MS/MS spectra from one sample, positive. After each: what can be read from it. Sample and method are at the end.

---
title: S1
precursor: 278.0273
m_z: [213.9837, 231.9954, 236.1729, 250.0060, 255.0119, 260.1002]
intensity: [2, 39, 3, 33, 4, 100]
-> No confident match or formula. tR 564 s.

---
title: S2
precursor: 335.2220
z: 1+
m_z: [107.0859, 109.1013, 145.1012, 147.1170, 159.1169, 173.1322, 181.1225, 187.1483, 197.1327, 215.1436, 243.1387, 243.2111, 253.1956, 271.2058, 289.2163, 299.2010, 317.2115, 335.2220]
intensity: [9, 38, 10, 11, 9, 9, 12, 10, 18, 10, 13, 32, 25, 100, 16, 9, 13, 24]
annotation: ["C8H11+", "C8H13+", "C11H13+ (loss of C9H18O4)", "C11H15+ (loss of C9H16O4)", "C12H15+ (loss of C8H16O4)", "C13H17+ (loss of C7H14O4)", "C11H17O2+ (loss of C9H14O2)", "C14H19+ (loss of C6H12O4)", null, "C15H19O+ (loss of C5H12O3)", null, "C18H27+ (loss of C2H4O4)", "C19H25+ (loss of CH6O4)", "C19H27O+ (loss of CH2O2 + H2O)", "C19H29O2+ (loss of CH2O2)", "C20H27O2+ (loss of 2 H2O)", "C20H29O3+ (loss of H2O)", "C20H31O4+ precursor"]
-> Ion C20H31O4+, likely [M+H]+ of C20H30O4; structure open. tR 563 s.
Candidates for C20H30O4 [M+H]+, with the chance of each: C=CC1(C)CC(O)C2(CCC3C(C)(C(=O)O)CCCC3(C)C2=O)C1, p=0.07; CC(C)C1(O)C=C2C(=O)CC3C(C)(C(=O)O)CCCC3(C)C2CC1, p=0.03; not listed, p=0.90

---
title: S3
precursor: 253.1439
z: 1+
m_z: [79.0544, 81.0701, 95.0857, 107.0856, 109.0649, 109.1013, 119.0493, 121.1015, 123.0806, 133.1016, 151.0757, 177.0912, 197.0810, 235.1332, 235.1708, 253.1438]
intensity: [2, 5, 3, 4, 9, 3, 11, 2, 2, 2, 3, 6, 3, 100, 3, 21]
annotation: [null, "C6H9+ (loss of C8H12O4)", null, null, "C7H9O+ (loss of C7H12O3)", null, "C8H7O+ (loss of C6H14O3)", null, null, null, null, "C11H13O2+ (loss of C3H8O2)", null, "C14H19O3+ (loss of H2O)", null, "C14H21O4+ precursor"]
-> Ion C14H21O4+, likely [M+H]+ of C14H20O4; structure open. tR 562 s.

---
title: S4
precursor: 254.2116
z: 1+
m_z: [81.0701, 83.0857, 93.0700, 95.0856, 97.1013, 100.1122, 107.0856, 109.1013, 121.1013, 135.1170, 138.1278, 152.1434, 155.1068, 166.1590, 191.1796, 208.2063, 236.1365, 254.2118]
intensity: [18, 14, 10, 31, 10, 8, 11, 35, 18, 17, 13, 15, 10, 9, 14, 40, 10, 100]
annotation: ["C6H9+ (loss of C9H19NO2)", "C6H11+ (loss of C9H17NO2)", "C7H9+ (loss of C8H19NO2)", "C7H11+ (loss of C8H17NO2)", "C7H13+ (loss of C8H15NO2)", "C6H14N+ (loss of C9H14O2)", "C8H11+ (loss of C7H17NO2)", "C8H13+ (loss of C7H15NO2)", "C9H13+ (loss of C6H15NO2)", "C10H15+ (loss of C5H13NO2)", "C9H16N+ (loss of C6H12O2)", "C10H18N+ (loss of C5H10O2)", "C9H15O2+ (loss of C6H13N)", "C11H20N+ (loss of C4H8O2)", "C14H23+ (loss of CH5NO2)", "C14H26N+ (loss of CH2O2)", null, "C15H28NO2+ precursor"]
-> Composition C15H28NO2+; not identified further. tR 570 s.

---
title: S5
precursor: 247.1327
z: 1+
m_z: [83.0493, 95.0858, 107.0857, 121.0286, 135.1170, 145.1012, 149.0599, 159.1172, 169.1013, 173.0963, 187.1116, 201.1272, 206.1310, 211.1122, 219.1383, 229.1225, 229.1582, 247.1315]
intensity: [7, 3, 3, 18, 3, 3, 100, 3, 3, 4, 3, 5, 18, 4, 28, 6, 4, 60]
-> Unassigned. tR 569 s.

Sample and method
Source given for the study: environmental samples
MS platform: Q Exactive
Sample metadata: method: C18 reverse phase, Q Exactive, positive ESI; material: dissolved organic matter from seawater (PPL extract); extract: solid phase extraction (PPL), methanol
Dataset: Lab ETNP 2017 and 2018
Tags: DOM, marine metabolomes
Repository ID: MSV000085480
